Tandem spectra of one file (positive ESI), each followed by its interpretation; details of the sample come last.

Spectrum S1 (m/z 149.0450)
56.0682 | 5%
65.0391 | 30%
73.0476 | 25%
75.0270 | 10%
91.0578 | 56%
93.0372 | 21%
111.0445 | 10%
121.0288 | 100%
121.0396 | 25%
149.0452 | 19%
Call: No confident match or formula. Retention time: 274 s.

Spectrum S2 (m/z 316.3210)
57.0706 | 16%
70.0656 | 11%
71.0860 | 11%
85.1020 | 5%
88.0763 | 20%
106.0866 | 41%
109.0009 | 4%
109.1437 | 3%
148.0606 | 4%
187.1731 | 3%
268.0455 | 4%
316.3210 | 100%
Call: Composition C19H42NO2+; not identified further. Estimated probability 1.00. Retention time: 287 s.
Annotated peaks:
- 57.0706 C4H9+
- 71.0860 C5H11+
- 85.1020 C6H13+
- 316.3210 precursor

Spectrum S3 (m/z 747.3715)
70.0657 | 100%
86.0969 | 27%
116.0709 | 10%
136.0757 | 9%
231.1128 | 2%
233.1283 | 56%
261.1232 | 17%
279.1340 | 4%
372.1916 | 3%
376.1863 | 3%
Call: Composition C39H51N6O9+; not identified further. Likely class: Polypeptides. Estimated probability 0.98. Retention time: 220 s.
Annotated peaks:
- 70.0657 C4H8N+
- 86.0969 C5H12N+
- 116.0709 C5H10NO2+
- 136.0757 C8H10NO+
- 233.1283 C13H17N2O2+
- 261.1232 C14H17N2O3+

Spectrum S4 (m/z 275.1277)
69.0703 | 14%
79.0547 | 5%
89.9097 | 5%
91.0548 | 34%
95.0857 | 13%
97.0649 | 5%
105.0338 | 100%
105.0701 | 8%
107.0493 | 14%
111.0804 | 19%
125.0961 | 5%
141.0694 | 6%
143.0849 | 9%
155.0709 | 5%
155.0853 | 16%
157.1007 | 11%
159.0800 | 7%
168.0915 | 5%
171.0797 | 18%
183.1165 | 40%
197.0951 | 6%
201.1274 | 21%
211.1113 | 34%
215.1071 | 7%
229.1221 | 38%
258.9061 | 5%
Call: Composition C16H19O4+; not identified further. Estimated probability 0.99. Retention time: 255 s.
Annotated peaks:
- 69.0703 C5H9+
- 79.0547 C6H7+ (C10H12O4 lost)
- 91.0548 C7H7+ (C9H12O4 lost)
- 95.0857 C7H11+ (C9H8O4 lost)
- 97.0649 C6H9O+ (C10H10O3 lost)
- 105.0338 C7H5O+ (C9H14O3 lost)
- 105.0701 C8H9+ (C8H10O4 lost)
- 107.0493 C7H7O+ (C9H12O3 lost)
- 111.0804 C7H11O+ (C9H8O3 lost)
- 125.0961 C8H13O+ (C8H6O3 lost)
- 141.0694 C11H9+ (C5H10O4 lost)
- 143.0849 C11H11+ (C5H8O4 lost)
- 155.0709 C8H11O3+ (C8H8O lost)
- 155.0853 C12H11+ (C4H8O4 lost)
- 157.1007 C12H13+ (C4H6O4 lost)
- 159.0800 C11H11O+ (C5H8O3 lost)
- 171.0797 C12H11O+ (C4H8O3 lost)
- 183.1165 C14H15+ (C2H4O4 lost)
- 201.1274 C14H17O+ (C2H2O3 lost)
- 211.1113 C15H15O+ (CH2O2 + H2O lost)
- 215.1071 C14H15O2+ (C2H4O2 lost)
- 229.1221 C15H17O2+ (CH2O2 lost)

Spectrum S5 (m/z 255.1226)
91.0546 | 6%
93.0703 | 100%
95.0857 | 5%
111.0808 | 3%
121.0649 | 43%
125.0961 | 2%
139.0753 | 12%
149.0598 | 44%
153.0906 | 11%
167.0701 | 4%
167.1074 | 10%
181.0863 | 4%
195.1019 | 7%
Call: Composition C13H19O5+; not identified further. Estimated probability 1.00. Retention time: 306 s.
Annotated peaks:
- 91.0546 C7H7+ (C6H12O5 lost)
- 93.0703 C7H9+ (C6H10O5 lost)
- 95.0857 C7H11+ (C6H8O5 lost)
- 121.0649 C8H9O+ (C5H10O4 lost)
- 139.0753 C8H11O2+ (C5H8O3 lost)
- 149.0598 C9H9O2+ (C4H10O3 lost)
- 153.0906 C9H13O2+ (C4H6O3 lost)
- 167.1074 C10H15O2+ (C3H4O3 lost)
- 195.1019 C11H15O3+ (C2H4O2 lost)

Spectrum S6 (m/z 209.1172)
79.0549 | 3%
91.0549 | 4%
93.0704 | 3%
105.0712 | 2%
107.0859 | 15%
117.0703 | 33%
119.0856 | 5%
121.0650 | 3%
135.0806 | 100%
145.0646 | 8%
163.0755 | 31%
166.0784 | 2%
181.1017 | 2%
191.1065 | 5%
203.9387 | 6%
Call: Composition C12H17O3+; not identified further. Estimated probability 1.00. Retention time: 300 s.
Annotated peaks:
- 107.0859 C8H11+ (C4H6O3 lost)
- 117.0703 C9H9+ (C3H8O3 lost)
- 119.0856 C9H11+ (C3H6O3 lost)
- 135.0806 C9H11O+ (C3H6O2 lost)
- 145.0646 C10H9O+ (C2H8O2 lost)
- 163.0755 C10H11O2+ (C2H6O lost)
- 191.1065 C12H15O2+ (H2O lost)

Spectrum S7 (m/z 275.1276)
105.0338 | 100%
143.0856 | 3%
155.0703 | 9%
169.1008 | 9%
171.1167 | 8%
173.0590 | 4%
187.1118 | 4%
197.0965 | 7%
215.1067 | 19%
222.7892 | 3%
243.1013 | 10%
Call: Composition C16H19O4+; not identified further. Estimated probability 0.99. Retention time: 301 s.
Annotated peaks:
- 105.0338 C7H5O+ (C9H14O3 lost)
- 155.0703 C8H11O3+ (C8H8O lost)
- 169.1008 C13H13+ (C3H6O4 lost)
- 171.1167 C13H15+ (C3H4O4 lost)
- 173.0590 C11H9O2+ (C5H10O2 lost)
- 187.1118 C13H15O+ (C3H4O3 lost)
- 197.0965 C14H13O+ (C2H6O3 lost)
- 215.1067 C14H15O2+ (C2H4O2 lost)
- 243.1013 C15H15O3+ (CH4O lost)

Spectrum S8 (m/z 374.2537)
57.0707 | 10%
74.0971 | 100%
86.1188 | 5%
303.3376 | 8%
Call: Composition C19H36NO6+; not identified further. Estimated probability 0.97. Retention time: 309 s.
Annotated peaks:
- 57.0707 C4H9+
- 74.0971 C4H12N+

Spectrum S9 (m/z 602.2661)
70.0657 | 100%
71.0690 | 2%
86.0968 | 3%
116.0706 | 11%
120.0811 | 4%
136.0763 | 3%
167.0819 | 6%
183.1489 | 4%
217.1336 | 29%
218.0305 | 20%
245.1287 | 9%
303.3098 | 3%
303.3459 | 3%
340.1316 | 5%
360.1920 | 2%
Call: Likely formula C29H39N5O7S ([M+H]+, ion C29H40N5O7S+). Likely class: Polypeptides. Estimated probability 0.97. Retention time: 198 s.
Annotated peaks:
- 70.0657 C4H8N+
- 116.0706 C5H10NO2+
- 120.0811 C8H10N+
- 167.0819 C8H11N2O2+
- 183.1489 C10H19N2O+
- 217.1336 C13H17N2O+
- 245.1287 C14H17N2O2+
Chance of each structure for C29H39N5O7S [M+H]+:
- CSCCC(NC(=O)C1CCC(=O)N1)C(=O)N1CCCC1C(=O)NC(Cc1ccccc1)C(=O)N1CCCC1C(=O)O (in silico): 0.21
- not listed: 0.79

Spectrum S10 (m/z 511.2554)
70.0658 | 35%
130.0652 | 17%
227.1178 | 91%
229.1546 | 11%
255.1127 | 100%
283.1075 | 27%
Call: Likely formula C27H34N4O6 ([M+H]+, ion C27H35N4O6+). Estimated probability 0.95. Retention time: 226 s.
Annotated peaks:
- 70.0658 C4H8N+
- 130.0652 C9H8N+
- 227.1178 C14H15N2O+
- 229.1546 C11H21N2O3+
- 255.1127 C15H15N2O2+
- 283.1075 C16H15N2O3+

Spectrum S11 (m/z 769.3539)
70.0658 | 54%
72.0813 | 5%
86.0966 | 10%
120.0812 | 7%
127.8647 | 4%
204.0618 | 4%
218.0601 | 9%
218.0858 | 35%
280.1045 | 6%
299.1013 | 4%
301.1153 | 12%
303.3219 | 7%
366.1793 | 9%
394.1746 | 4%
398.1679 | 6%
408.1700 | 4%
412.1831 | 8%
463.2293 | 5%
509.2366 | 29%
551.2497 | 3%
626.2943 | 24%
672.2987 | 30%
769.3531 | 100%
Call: Likely formula C39H50N6O9 ([M+Na]+, ion C39H50N6NaO9+). Likely class: Polypeptides. Estimated probability 0.93. Retention time: 223 s.
Annotated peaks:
- 70.0658 C4H8N+
- 72.0813 C4H10N+
- 86.0966 C5H12N+
- 120.0812 C8H10N+
- 204.0618 C6H10N3O5+
- 218.0601 C15H8NO+
- 280.1045 C11H14N5O4+
- 366.1793 C19H25N3NaO3+
- 394.1746 C20H25N3NaO4+
- 412.1831 C17H26N5O7+
- 626.2943 C33H41N5NaO6+ (C6H9NO3 lost)
- 769.3531 precursor

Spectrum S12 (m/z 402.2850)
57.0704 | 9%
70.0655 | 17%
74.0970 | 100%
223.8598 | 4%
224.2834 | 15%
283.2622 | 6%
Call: Composition C21H40NO6+; not identified further. Estimated probability 0.98. Retention time: 332 s.
Annotated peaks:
- 57.0704 C4H9+
- 70.0655 C4H8N+
- 74.0970 C4H12N+

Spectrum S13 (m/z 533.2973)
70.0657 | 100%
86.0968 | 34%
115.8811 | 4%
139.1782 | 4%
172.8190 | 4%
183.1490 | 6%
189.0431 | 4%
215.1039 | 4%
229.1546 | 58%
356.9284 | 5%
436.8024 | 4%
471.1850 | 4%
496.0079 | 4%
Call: Likely formula C27H40N4O7 ([M+H]+, ion C27H41N4O7+). Estimated probability 0.98. Retention time: 210 s.
Annotated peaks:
- 70.0657 C4H8N+
- 86.0968 C5H12N+
- 183.1490 C10H19N2O+
- 229.1546 C11H21N2O3+

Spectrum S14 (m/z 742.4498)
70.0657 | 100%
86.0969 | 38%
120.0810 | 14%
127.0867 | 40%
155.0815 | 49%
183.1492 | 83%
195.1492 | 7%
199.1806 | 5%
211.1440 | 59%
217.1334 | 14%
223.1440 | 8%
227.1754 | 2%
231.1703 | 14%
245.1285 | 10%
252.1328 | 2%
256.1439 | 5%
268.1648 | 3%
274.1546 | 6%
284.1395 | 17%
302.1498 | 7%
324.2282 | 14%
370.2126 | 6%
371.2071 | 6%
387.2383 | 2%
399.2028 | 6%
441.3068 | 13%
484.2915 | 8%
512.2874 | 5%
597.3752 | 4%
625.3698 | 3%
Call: Likely formula C38H59N7O8 ([M+H]+, ion C38H60N7O8+). Likely class: Polypeptides. Estimated probability 0.99. Retention time: 199 s.
Annotated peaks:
- 70.0657 C4H8N+
- 86.0969 C5H12N+
- 120.0810 C8H10N+
- 127.0867 C6H11N2O+
- 155.0815 C7H11N2O2+
- 183.1492 C10H19N2O+
- 195.1492 C11H19N2O+
- 199.1806 C11H23N2O+
- 211.1440 C11H19N2O2+
- 217.1334 C13H17N2O+
- 223.1440 C12H19N2O2+
- 231.1703 C11H23N2O3+
- 245.1285 C14H17N2O2+
- 256.1439 C15H18N3O+
- 274.1546 C15H20N3O2+
- 284.1395 C16H18N3O2+
- 302.1498 C16H20N3O3+
- 324.2282 C17H30N3O3+
- 370.2126 C21H28N3O3+
- 441.3068 C22H41N4O5+
- 512.2874 C27H38N5O5+
Chance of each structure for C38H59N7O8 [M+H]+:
- CCC(C)C(NC(=O)C(NC(=O)C1CCCN1C(=O)C(Cc1ccccc1)NC(=O)C1CCCN1C(=O)CN)C(C)CC)C(=O)NC(C(=O)O)C(C)C: 0.48
- CCC(C)C(NC(=O)C1CCCN1C(=O)C(Cc1ccccc1)NC(=O)C1CCCN1C(=O)CN)C(=O)NC(CC(C)C)C(=O)NC(C(=O)O)C(C)C: 0.12
- not listed: 0.40

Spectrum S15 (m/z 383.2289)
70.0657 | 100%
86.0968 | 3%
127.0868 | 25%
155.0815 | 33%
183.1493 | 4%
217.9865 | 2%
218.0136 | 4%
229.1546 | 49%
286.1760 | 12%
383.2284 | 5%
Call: Likely formula C18H30N4O5 ([M+H]+, ion C18H31N4O5+). Likely class: Polypeptides. Estimated probability 0.97. Retention time: 188 s.
Annotated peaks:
- 70.0657 C4H8N+
- 127.0868 C6H11N2O+
- 155.0815 C7H11N2O2+
- 229.1546 C11H21N2O3+ (C7H10N2O2 lost)
- 286.1760 C13H24N3O4+ (C5H7NO lost)
- 383.2284 precursor
Chance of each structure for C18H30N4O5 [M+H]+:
- CC(C)CC(NC(=O)C1CCCN1C(=O)C1CCCN1C(=O)CN)C(=O)O (in silico): 0.10
- CCC(C)C(NC(=O)C1CCCN1C(=O)C1CCCN1C(=O)CN)C(=O)O (in silico): 0.06
- not listed: 0.84

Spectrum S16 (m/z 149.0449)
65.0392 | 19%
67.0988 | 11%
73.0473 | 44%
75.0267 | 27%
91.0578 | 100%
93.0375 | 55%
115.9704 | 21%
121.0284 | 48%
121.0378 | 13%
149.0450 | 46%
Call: No confident match or formula. Retention time: 199 s.

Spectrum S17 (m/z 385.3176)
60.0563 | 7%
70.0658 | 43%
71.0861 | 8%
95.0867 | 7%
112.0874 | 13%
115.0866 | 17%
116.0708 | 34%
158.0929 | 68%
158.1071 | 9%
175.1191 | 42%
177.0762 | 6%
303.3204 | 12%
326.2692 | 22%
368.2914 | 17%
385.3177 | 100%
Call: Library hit: C14:0 N-Acyl Arginine; C20H40N4O3; [M+H]+; C(CCCN=C(N)N)(NC(=O)CCCCCCCCCCCCC)C(=O)O. Branching and double-bond position are not determined by this spectrum. Retention time: 276 s.
Annotated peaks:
- 70.0658 C4H8N+
- 112.0874 C5H10N3+
- 115.0866 C5H11N2O+
- 116.0708 C5H10NO2+
- 158.0929 C6H12N3O2+
- 175.1191 C6H15N4O2+
- 326.2692 C19H36NO3+ (CH5N3 lost)
- 368.2914 C20H38N3O3+ (NH3 lost)
- 385.3177 precursor

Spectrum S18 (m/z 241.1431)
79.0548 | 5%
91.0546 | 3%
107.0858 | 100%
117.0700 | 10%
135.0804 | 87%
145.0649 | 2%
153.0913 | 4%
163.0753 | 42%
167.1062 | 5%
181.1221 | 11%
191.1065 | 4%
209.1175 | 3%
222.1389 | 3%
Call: Likely formula C13H20O4 ([M+H]+, ion C13H21O4+). Estimated probability 0.92. Retention time: 293 s.
Annotated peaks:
- 79.0548 C6H7+ (C7H14O4 lost)
- 107.0858 C8H11+ (C5H10O4 lost)
- 117.0700 C9H9+ (C4H12O4 lost)
- 135.0804 C9H11O+ (C4H10O3 lost)
- 163.0753 C10H11O2+ (C3H10O2 lost)
- 167.1062 C10H15O2+ (C3H6O2 lost)
- 181.1221 C11H17O2+ (C2H4O2 lost)

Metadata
Organisms in the study include: Botrytis cinerea, Bacillus subtilis
MS platform: Q Exactive HF
Method: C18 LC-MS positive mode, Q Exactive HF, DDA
Project: Botrytis-Bacillus - Interaction
Tags: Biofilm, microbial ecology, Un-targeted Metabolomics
